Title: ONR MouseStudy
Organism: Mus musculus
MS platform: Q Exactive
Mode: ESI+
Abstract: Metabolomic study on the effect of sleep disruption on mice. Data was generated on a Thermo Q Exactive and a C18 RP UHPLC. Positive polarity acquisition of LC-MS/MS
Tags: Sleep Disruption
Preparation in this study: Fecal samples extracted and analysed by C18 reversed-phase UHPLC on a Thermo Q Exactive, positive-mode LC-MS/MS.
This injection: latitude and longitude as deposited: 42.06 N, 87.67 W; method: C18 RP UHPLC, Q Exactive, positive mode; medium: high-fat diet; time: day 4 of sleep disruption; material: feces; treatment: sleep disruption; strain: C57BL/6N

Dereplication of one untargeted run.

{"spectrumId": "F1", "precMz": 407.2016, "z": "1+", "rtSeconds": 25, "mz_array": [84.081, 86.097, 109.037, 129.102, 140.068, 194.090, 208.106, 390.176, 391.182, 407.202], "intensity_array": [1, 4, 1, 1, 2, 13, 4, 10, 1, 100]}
Likely formula C16H28N6O5 ([M+Na]+, ion C16H28N6NaO5+).
Peaks:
407.202 C16H28N6NaO5+ precursor
390.176 C16H25N5NaO5+ loss of NH3
208.106 C8H15N3NaO2+
194.090 C7H13N3NaO2+
140.068 C5H11NNaO2+
129.102 C6H13N2O+
109.037 C3H6N2NaO+
86.097 C5H12N+
84.081 C5H10N+

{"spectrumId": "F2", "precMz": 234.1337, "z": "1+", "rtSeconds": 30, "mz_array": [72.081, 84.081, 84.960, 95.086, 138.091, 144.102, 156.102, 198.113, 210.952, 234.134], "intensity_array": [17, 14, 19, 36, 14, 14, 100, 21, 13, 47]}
Likely formula C10H19NO5 ([M+H]+, ion C10H20NO5+).
Peaks:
234.134 C10H20NO5+ precursor
198.113 C10H16NO3+ loss of 2 H2O
156.102 C8H14NO2+ loss of C2H6O3
144.102 C7H14NO2+ loss of C3H6O3
138.091 C8H12NO+ loss of C2H8O4
95.086 C7H11+
84.081 C5H10N+
72.081 C4H10N+

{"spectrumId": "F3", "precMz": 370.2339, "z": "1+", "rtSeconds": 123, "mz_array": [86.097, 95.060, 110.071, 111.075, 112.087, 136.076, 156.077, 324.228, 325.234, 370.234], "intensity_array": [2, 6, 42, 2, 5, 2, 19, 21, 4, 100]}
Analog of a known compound (CCCCCCCCCCCC(=O)NC(Cc1c[nH]cn1)C(=O)O); mass difference +31.9898, +O2. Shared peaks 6, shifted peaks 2. So [M+H]+ of C18H31N3O5. Suggests two more oxygens. The formula is firmer than the structure.
Peaks:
370.234 C18H32N3O5+ precursor
324.228 C17H30N3O3+ loss of CH2O2
156.077 C6H10N3O2+
112.087 C5H10N3+
110.071 C5H8N3+
95.060 C5H7N2+

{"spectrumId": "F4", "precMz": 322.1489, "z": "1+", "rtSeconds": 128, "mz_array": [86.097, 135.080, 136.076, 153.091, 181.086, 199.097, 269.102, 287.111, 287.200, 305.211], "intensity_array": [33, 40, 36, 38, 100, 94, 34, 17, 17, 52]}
Ion formula C13H24NO8+; adduct and structure open.
Peaks:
287.111 C13H19O7+ loss of H2O + NH3
269.102 C13H17O6+ loss of 2 H2O + NH3
199.097 C10H15O4+
181.086 C10H13O3+
153.091 C9H13O2+
135.080 C9H11O+

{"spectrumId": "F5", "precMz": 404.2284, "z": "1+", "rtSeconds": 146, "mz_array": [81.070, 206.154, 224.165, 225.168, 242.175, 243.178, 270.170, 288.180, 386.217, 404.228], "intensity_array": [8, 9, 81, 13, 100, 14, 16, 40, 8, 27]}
Likely formula C19H33NO8 ([M+H]+, ion C19H34NO8+).
Peaks:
404.228 C19H34NO8+ precursor
386.217 C19H32NO7+ loss of H2O
288.180 C14H26NO5+
270.170 C14H24NO4+
242.175 C13H24NO3+
224.165 C13H22NO2+
206.154 C13H20NO+
81.070 C6H9+

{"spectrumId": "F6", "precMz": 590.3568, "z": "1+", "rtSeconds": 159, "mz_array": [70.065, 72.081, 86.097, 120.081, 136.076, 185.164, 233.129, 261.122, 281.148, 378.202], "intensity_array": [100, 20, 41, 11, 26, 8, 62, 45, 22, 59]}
Likely formula C30H47N5O7 ([M+H]+, ion C30H48N5O7+). Likely class: Polypeptides.
Possible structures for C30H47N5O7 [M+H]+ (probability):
CC(C)CC(N)C(=O)NC(C(=O)N1CCCC1C(=O)NC(Cc1ccc(O)cc1)C(=O)NC(C(=O)O)C(C)C)C(C)C (in silico) 0.09
CCC(C)C(NC(=O)C(N)C(C)C)C(=O)N1CCCC1C(=O)NC(Cc1ccc(O)cc1)C(=O)NC(C(=O)O)C(C)C (in silico) 0.06
other 0.85
Peaks:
378.202 C19H28N3O5+
261.122 C14H17N2O3+
233.129 C13H17N2O2+
185.164 C10H21N2O+
136.076 C8H10NO+
120.081 C8H10N+
86.097 C5H12N+
72.081 C4H10N+
70.065 C4H8N+

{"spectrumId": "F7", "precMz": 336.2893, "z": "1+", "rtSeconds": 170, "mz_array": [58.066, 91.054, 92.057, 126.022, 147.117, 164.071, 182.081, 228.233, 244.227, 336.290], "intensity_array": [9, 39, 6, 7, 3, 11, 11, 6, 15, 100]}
Ion formula C21H38NO2+; adduct and structure open.
Peaks:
336.290 C21H38NO2+ precursor
244.227 C14H30NO2+ loss of C7H8
228.233 C14H30NO+
147.117 C11H15+
91.054 C7H7+
58.066 C3H8N+

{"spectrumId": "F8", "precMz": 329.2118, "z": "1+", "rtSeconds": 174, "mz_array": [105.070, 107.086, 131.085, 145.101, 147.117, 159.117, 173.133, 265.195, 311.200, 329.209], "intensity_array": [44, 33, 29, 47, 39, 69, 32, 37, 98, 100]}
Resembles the [M+H-H2O]+ spectrum of Gitoxigenin (CC12CCC(O)CC1CCC1C2CCC2(C)C(C3=CC(=O)OC3)C(O)CC12O, m/z 373.2373); the precursor differs by -C2H4O. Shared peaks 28, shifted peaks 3. That gives C21H29O3+. Treat the relationship as a lead only.
Peaks:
329.209 C21H29O3+ precursor
311.200 C21H27O2+ loss of H2O
265.195 C20H25+ loss of CH2O2 + H2O
173.133 C13H17+
159.117 C12H15+
147.117 C11H15+
145.101 C11H13+
131.085 C10H11+
107.086 C8H11+
105.070 C8H9+

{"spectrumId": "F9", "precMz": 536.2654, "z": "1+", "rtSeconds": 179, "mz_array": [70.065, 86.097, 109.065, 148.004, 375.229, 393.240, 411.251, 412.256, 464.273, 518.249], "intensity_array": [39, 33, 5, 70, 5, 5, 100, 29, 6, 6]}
Likely formula C26H43NO7S ([M+Na]+, ion C26H43NNaO7S+). Likely class: Steroids and steroid derivatives.
Possible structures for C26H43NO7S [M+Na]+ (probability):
7-oxo-taurodeoxycholate, CC(CCC(=O)NCCS(=O)(=O)O)C1CCC2C3C(=O)CC4CC(O)CCC4(C)C3CC(O)C12C 0.10
other 0.90
Peaks:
411.251 C24H36NaO4+
109.065 C7H9O+
86.097 C5H12N+
70.065 C4H8N+

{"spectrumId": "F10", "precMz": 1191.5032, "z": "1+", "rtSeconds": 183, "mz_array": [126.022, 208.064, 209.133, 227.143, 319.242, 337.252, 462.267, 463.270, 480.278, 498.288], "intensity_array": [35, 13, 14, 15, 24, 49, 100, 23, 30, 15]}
Unassigned.

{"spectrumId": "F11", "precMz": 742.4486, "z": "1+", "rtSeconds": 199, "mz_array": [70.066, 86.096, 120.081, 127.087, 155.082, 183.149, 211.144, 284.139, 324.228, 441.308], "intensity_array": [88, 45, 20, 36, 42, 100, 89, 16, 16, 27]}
Likely formula C38H59N7O8 ([M+H]+, ion C38H60N7O8+). Likely class: Polypeptides.
Possible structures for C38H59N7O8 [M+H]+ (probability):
CCC(C)C(NC(=O)C(NC(=O)C1CCCN1C(=O)C(Cc1ccccc1)NC(=O)C1CCCN1C(=O)CN)C(C)CC)C(=O)NC(C(=O)O)C(C)C 0.48
CCC(C)C(NC(=O)C1CCCN1C(=O)C(Cc1ccccc1)NC(=O)C1CCCN1C(=O)CN)C(=O)NC(CC(C)C)C(=O)NC(C(=O)O)C(C)C 0.12
other 0.40
Peaks:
441.308 C22H41N4O5+
324.228 C17H30N3O3+
284.139 C16H18N3O2+
211.144 C11H19N2O2+
183.149 C10H19N2O+
155.082 C7H11N2O2+
127.087 C6H11N2O+
120.081 C8H10N+
86.096 C5H12N+
70.066 C4H8N+

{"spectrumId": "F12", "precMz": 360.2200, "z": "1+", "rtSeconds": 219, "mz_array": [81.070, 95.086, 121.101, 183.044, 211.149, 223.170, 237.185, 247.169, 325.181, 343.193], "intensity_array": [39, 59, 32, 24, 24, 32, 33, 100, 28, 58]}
Best ion formula, uncertain: C18H34NO4S+.
Peaks:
343.193 C18H31O4S+ loss of NH3
325.181 C18H29O3S+ loss of H2O + NH3
247.169 C16H23O2+
237.185 C15H25O2+
223.170 C14H23O2+
211.149 C16H19+
121.101 C9H13+
95.086 C7H11+
81.070 C6H9+

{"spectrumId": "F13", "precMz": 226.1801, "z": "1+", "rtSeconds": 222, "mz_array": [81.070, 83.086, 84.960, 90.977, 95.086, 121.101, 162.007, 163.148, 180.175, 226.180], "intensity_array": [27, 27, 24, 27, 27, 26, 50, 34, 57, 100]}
Ion formula C13H24NO2+; adduct and structure open.
Peaks:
226.180 C13H24NO2+ precursor
180.175 C12H22N+ loss of CH2O2
163.148 C12H19+ loss of CH5NO2
121.101 C9H13+
95.086 C7H11+
83.086 C6H11+
81.070 C6H9+

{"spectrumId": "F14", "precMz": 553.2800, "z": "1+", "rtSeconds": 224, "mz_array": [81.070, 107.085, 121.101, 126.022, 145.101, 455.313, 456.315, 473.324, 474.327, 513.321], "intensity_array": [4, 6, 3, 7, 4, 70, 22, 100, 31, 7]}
Likely formula C27H46O8S ([M+Na]+, ion C27H46NaO8S+). Likely class: Steroids and steroid derivatives.
Peaks:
473.324 C27H46NaO5+ loss of SO3
455.313 C27H44NaO4+ loss of H2O4S
107.085 C8H11+

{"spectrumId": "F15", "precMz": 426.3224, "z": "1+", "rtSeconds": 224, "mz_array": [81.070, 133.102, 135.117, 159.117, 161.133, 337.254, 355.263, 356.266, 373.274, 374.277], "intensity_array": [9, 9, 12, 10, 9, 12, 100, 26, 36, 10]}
Ion formula C24H44NO5+; adduct and structure open. Likely class: Steroids and steroid derivatives.
Peaks:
373.274 C24H37O3+ loss of 2 H2O + NH3
355.263 C24H35O2+ loss of H9NO3
337.254 C24H33O+ loss of H11NO4
161.133 C12H17+
159.117 C12H15+
135.117 C10H15+
133.102 C10H13+
81.070 C6H9+

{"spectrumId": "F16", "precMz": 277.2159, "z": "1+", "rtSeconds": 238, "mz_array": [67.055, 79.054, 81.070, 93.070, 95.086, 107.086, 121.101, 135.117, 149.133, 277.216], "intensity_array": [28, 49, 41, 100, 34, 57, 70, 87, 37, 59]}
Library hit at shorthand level: FA 18:3;O | C18H30O3 | [M+H-H2O]+. Only the carbons, unsaturation and extra oxygens of the chain are known. (fatty acid).
Peaks:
277.216 C18H29O2+ precursor
149.133 C11H17+
135.117 C10H15+
121.101 C9H13+
107.086 C8H11+
95.086 C7H11+
93.070 C7H9+
81.070 C6H9+
79.054 C6H7+
67.055 C5H7+

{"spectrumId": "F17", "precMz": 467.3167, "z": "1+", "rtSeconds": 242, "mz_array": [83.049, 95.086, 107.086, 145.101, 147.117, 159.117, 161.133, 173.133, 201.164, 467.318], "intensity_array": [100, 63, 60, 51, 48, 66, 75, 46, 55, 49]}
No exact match. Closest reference: enoxolone, CC1(C(=O)O)CCC2(C)CCC3(C)C(=CC(=O)C4C5(C)CCC(O)C(C)(C)C5CCC43C)C2C1 ([M+H-H2O]+ 453.3363), shifted by +13.9793 (+O -H2). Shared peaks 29, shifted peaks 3. Ion formula C30H43O4+. Likely change: CH2 oxidized to a carbonyl. The scaffold is a hypothesis.
Peaks:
467.318 C30H43O4+ precursor
201.164 C15H21+
173.133 C13H17+
161.133 C12H17+
159.117 C12H15+
147.117 C11H15+
145.101 C11H13+
107.086 C8H11+
95.086 C7H11+
83.049 C5H7O+

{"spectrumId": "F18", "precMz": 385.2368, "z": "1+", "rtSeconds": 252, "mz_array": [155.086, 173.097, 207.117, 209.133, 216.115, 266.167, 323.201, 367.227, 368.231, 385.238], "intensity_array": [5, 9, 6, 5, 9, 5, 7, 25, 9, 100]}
Ion formula C24H33O4+; adduct and structure open.
Peaks:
385.238 C24H33O4+ precursor
367.227 C24H31O3+ loss of H2O
323.201 C22H27O2+ loss of C2H6O2
266.167 C19H22O+•
216.115 C14H16O2+•
209.133 C16H17+
207.117 C16H15+
173.097 C12H13O+
155.086 C12H11+

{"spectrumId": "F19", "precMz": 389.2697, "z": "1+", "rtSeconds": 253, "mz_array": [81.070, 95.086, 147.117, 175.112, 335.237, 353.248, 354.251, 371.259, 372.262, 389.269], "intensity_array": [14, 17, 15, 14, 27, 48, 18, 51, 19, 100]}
C24H36O4, [M+H]+: CC(CCC(=O)O)C1CCC2C3CC(=O)C4CC(=O)CCC4(C)C3CCC12C or an isomer (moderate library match).
Peaks:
389.269 C24H37O4+ precursor
371.259 C24H35O3+ loss of H2O
353.248 C24H33O2+ loss of 2 H2O
335.237 C24H31O+ loss of 3 H2O
175.112 C12H15O+
147.117 C11H15+
95.086 C7H11+

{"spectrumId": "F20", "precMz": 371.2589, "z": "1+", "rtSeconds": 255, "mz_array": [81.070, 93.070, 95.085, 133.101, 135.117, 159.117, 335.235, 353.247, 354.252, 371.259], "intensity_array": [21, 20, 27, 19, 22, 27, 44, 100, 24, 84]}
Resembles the [M+H-2H2O]+ spectrum of Muricholic acid (CC(CCC(=O)O)C1CCC2C3C(O)C(O)C4CC(O)CCC4(C)C3CCC12C, m/z 373.2737); the precursor differs by -H2. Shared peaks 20, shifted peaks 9. Ion formula C24H35O3+. The scaffold is a hypothesis. Possibly an in-source product of F19.
Peaks:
371.259 C24H35O3+ precursor
353.247 C24H33O2+ loss of H2O
335.235 C24H31O+ loss of 2 H2O
159.117 C12H15+
135.117 C10H15+
133.101 C10H13+
95.085 C7H11+
93.070 C7H9+
81.070 C6H9+

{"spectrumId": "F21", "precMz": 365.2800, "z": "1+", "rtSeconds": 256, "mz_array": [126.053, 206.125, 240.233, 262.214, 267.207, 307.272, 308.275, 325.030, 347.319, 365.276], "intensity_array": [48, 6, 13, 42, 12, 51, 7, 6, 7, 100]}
[M+Na]+ of C19H38N2O3: Lauramidopropyl betaine, CCCCCCCCCCCC(=O)NCCC[N+](C)(C)CC(=O)[O-], or an isomer much like it.
Possible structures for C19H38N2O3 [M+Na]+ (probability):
Lauramidopropyl betaine, CCCCCCCCCCCC(=O)NCCC[N+](C)(C)CC(=O)[O-] 0.90
other 0.10
Peaks:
365.276 C19H38N2NaO3+ precursor
307.272 C17H36N2NaO+ loss of C2H2O2
262.214 C15H29NNaO+
240.233 C15H30NO+
126.053 C4H9NNaO2+

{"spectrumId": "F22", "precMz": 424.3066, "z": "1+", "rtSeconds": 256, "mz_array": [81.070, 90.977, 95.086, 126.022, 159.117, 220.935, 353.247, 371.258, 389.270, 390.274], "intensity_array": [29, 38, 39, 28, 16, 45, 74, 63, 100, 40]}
Likely formula C24H38O5 ([M+NH4]+, ion C24H42NO5+). Likely class: Steroids and steroid derivatives.
Possible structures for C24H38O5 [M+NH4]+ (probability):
3-Dehydrocholic acid, CC(CCC(=O)O)C1CCC2C3C(O)CC4CC(=O)CCC4(C)C3CC(O)C12C 0.17
3alpha,9alpha-Dihydroxy-11-oxo-5beta-cholan-24-oic Acid, CC(CCC(=O)O)C1CCC2C3CCC4CC(O)CCC4(C)C3(O)C(=O)CC12C 0.06
2beta,3beta-Dihydroxy-6-oxo-5alpha-cholan-24-oic Acid, CC(CCC(=O)O)C1CCC2C3CC(=O)C4CC(O)C(O)CC4(C)C3CCC12C 0.06
CC(CCC(=O)O)C1CCC2C3OC(=O)CC4CC(O)CCC4(C)C3CCC12C 0.05
CC(CCC(=O)O)C1CCC2C3C(O)C(=O)C4CC(O)CCC4(C)C3CCC12C 0.04
other 0.62
Peaks:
389.270 C24H37O4+ loss of H2O + NH3
371.258 C24H35O3+ loss of 2 H2O + NH3
353.247 C24H33O2+ loss of H9NO3
159.117 C12H15+
95.086 C7H11+
81.070 C6H9+

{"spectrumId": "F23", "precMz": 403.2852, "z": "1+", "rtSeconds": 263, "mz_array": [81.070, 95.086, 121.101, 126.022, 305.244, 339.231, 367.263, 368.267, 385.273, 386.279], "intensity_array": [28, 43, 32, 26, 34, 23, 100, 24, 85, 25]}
Ion formula C25H39O4+; adduct and structure open.
Peaks:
385.273 C25H37O3+ loss of H2O
367.263 C25H35O2+ loss of 2 H2O
339.231 C23H31O2+ loss of C2H8O2
121.101 C9H13+
95.086 C7H11+
81.070 C6H9+

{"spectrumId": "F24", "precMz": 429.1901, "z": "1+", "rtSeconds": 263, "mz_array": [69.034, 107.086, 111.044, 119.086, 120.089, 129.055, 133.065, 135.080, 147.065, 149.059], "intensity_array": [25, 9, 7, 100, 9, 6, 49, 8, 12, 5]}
Ion formula C24H29O7+; adduct and structure open.
Peaks:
149.059 C9H9O2+
147.065 C6H11O4+
135.080 C9H11O+
133.065 C9H9O+
129.055 C6H9O3+
119.086 C9H11+
111.044 C6H7O2+
107.086 C8H11+
69.034 C4H5O+

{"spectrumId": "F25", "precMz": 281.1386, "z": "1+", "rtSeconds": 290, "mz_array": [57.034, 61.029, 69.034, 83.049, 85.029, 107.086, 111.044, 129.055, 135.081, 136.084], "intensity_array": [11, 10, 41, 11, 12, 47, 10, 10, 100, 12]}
Ion formula C15H21O5+; adduct and structure open.
Possible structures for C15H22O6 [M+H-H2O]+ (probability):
Cc1ccc(C2OC(CO)C(O)C(C(O)CO)O2)cc1C 0.27
Cc1ccc(C2OCC(O)C(C(O)C(O)CO)O2)cc1C 0.09
Cc1ccc(C2OCC(O)C(C(O)C(O)CO)O2)c(C)c1 0.07
other 0.57
Peaks:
135.081 C9H11O+
129.055 C6H9O3+
111.044 C6H7O2+
107.086 C8H11+
85.029 C4H5O2+
83.049 C5H7O+
69.034 C4H5O+
61.029 C2H5O2+
57.034 C3H5O+

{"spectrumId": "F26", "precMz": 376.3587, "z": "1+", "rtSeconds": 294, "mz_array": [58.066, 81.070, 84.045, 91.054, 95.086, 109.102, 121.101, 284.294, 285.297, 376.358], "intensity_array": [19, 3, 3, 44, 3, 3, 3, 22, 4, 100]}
Likely formula C25H46NO ([M]+, ion C25H46NO+). Likely class: Benzene and substituted derivatives.
Possible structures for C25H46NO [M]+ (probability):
C[N+](C)(CCCCCCCCCCCCCCCCO)Cc1ccccc1 (in silico) 0.18
other 0.82
Peaks:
376.358 C25H46NO+ precursor
284.294 C18H38NO+ loss of C7H8
121.101 C9H13+
109.102 C8H13+
95.086 C7H11+
91.054 C7H7+
84.045 C4H6NO+
81.070 C6H9+
58.066 C3H8N+

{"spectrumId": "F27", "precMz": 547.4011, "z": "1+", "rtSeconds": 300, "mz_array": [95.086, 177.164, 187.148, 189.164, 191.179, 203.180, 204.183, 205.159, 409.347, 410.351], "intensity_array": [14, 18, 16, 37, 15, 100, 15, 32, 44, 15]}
Likely formula C33H54O6 ([M+H]+, ion C33H55O6+). Likely class: Prenol lipids.
Possible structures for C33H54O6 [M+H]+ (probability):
CC1(C)CCC2(C(=O)OCC(O)CO)CCC3(C)C(=CCC4C5(C)CC(O)C(O)C(C)(C)C5CCC43C)C2C1 (in silico) 0.08
CC1CCC2(C(=O)OCC(O)CO)CCC3(C)C(=CCC4C5(C)CC(O)C(O)C(C)(C)C5CCC43C)C2C1C (in silico) 0.06
other 0.86
Peaks:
409.347 C29H45O+
205.159 C14H21O+
203.180 C15H23+
191.179 C14H23+
189.164 C14H21+
187.148 C14H19+
177.164 C13H21+
95.086 C7H11+

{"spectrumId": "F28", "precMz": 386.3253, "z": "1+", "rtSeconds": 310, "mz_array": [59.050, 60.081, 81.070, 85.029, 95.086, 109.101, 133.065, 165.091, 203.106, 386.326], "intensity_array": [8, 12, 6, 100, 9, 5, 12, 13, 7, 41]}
Lipid: CAR 15:0 (C22H43NO4, [M+H]+). Branching and the place of the chain on the backbone are not determined.
Peaks:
386.326 C22H44NO4+ precursor
165.091 C10H13O2+
133.065 C9H9O+
109.101 C8H13+
95.086 C7H11+
85.029 C4H5O2+
81.070 C6H9+
60.081 C3H10N+
59.050 C3H7O+

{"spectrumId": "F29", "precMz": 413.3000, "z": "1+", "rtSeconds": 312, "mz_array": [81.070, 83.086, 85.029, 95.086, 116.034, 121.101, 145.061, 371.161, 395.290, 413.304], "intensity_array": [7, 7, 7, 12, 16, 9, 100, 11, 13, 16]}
Formula only (level 4): ion C22H41N2O5+; adduct uncertain.
Peaks:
413.304 C22H41N2O5+ precursor
395.290 C22H39N2O4+ loss of H2O
145.061 C5H9N2O3+
121.101 C9H13+
116.034 C4H6NO3+
95.086 C7H11+
85.029 C4H5O2+
83.086 C6H11+
81.070 C6H9+

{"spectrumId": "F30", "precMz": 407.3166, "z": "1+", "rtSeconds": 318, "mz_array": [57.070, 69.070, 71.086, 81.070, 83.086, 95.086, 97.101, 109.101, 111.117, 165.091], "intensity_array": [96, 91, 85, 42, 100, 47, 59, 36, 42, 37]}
Best ion formula, uncertain: C25H43O4+.
Peaks:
165.091 C10H13O2+
111.117 C8H15+
109.101 C8H13+
97.101 C7H13+
95.086 C7H11+
83.086 C6H11+
81.070 C6H9+
71.086 C5H11+
69.070 C5H9+
57.070 C4H9+

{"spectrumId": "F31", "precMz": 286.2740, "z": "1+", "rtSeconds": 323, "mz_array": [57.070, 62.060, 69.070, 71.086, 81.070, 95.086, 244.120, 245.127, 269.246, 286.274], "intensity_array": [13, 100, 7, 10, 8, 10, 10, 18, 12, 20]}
[M+H]+ of NAE 15:0, C17H35NO2 (rule-based lipid annotation).
Peaks:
286.274 C17H36NO2+ precursor
269.246 C17H33O2+ loss of NH3
95.086 C7H11+
81.070 C6H9+
71.086 C5H11+
69.070 C5H9+
62.060 C2H8NO+
57.070 C4H9+

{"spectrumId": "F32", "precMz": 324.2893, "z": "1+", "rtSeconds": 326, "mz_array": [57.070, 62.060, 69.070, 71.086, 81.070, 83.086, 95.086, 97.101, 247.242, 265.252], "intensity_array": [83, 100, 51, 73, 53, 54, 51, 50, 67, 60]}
N-acylethanolamine; NAE 18:2; C20H37NO2; [M+H]+. The chain is known only by its carbons and double bonds.
Peaks:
265.252 C18H33O+ loss of C2H5NO
247.242 C18H31+ loss of C2H7NO2
97.101 C7H13+
95.086 C7H11+
83.086 C6H11+
81.070 C6H9+
71.086 C5H11+
69.070 C5H9+
62.060 C2H8NO+
57.070 C4H9+

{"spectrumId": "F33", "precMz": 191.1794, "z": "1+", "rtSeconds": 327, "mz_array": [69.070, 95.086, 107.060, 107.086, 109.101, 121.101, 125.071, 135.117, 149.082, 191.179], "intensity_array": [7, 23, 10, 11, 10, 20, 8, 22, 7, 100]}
Ion formula C14H23+; adduct and structure open.
Peaks:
191.179 C14H23+ precursor
135.117 C10H15+ loss of C4H8
121.101 C9H13+ loss of C5H10
109.101 C8H13+ loss of C6H10
107.086 C8H11+ loss of C6H12
95.086 C7H11+ loss of C7H12
69.070 C5H9+

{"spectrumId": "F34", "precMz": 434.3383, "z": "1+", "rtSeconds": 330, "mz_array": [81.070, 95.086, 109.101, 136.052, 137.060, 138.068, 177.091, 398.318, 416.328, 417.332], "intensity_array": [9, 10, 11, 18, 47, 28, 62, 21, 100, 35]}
Level 4: C25H43N3O3 | [M+H]+.
Peaks:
416.328 C25H42N3O2+ loss of H2O
398.318 C25H40N3O+ loss of 2 H2O
177.091 C11H13O2+
138.068 C8H10O2+•
137.060 C8H9O2+
136.052 C8H8O2+•
109.101 C8H13+
95.086 C7H11+
81.070 C6H9+

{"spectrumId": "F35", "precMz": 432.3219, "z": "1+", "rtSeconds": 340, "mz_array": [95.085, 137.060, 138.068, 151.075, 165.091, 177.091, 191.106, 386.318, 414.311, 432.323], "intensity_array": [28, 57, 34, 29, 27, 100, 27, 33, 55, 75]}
Level 4: C25H41N3O3 | [M+H]+.
Peaks:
432.323 C25H42N3O3+ precursor
414.311 C25H40N3O2+ loss of H2O
386.318 C24H40N3O+ loss of CH2O2
191.106 C12H15O2+
177.091 C11H13O2+
165.091 C10H13O2+
151.075 C9H11O2+
138.068 C8H10O2+•
137.060 C8H9O2+
95.085 C7H11+

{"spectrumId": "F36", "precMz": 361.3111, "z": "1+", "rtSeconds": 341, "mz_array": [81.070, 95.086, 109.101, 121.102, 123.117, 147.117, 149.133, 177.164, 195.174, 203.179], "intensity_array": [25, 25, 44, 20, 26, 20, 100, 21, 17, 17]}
Ion formula C24H41O2+; adduct and structure open.
Peaks:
203.179 C15H23+
195.174 C13H23O+
177.164 C13H21+
149.133 C11H17+
147.117 C11H15+
123.117 C9H15+
121.102 C9H13+
109.101 C8H13+
95.086 C7H11+
81.070 C6H9+

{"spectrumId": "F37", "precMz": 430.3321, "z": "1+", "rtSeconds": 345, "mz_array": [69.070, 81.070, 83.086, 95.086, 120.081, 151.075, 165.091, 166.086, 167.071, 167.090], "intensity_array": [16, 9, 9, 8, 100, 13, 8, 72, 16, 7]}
Likely formula C27H43NO3 ([M+H]+, ion C27H44NO3+). Likely class: Carboxylic acids and derivatives.
Peaks:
167.071 C9H11O3+
166.086 C9H12NO2+
165.091 C10H13O2+
151.075 C9H11O2+
120.081 C8H10N+
95.086 C7H11+
83.086 C6H11+
81.070 C6H9+
69.070 C5H9+

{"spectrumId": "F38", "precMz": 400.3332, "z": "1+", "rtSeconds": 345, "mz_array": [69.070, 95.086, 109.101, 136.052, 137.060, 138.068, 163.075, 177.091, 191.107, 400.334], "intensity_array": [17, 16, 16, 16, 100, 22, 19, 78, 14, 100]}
Level 4: C27H44O2+.
Peaks:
400.334 C27H44O2+ precursor
191.107 C12H15O2+
177.091 C11H13O2+
163.075 C10H11O2+
138.068 C8H10O2+•
137.060 C8H9O2+
136.052 C8H8O2+•
109.101 C8H13+
95.086 C7H11+
69.070 C5H9+

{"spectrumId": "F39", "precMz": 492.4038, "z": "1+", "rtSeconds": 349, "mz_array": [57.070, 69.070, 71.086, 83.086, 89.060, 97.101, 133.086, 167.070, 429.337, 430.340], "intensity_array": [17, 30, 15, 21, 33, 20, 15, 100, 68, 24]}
Ion formula C30H54NO4+; adduct and structure open.
Peaks:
429.337 C28H45O3+ loss of C2H9NO
167.070 C9H11O3+
97.101 C7H13+
83.086 C6H11+
71.086 C5H11+
69.070 C5H9+
57.070 C4H9+

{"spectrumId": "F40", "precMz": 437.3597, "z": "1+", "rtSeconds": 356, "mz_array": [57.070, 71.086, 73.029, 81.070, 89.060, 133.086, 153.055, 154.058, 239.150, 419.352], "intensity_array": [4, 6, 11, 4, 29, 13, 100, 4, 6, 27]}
Likely formula C27H48O4 ([M+H]+, ion C27H49O4+).
Peaks:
419.352 C27H47O3+ loss of H2O
153.055 C8H9O3+
81.070 C6H9+
73.029 C3H5O2+
71.086 C5H11+
57.070 C4H9+
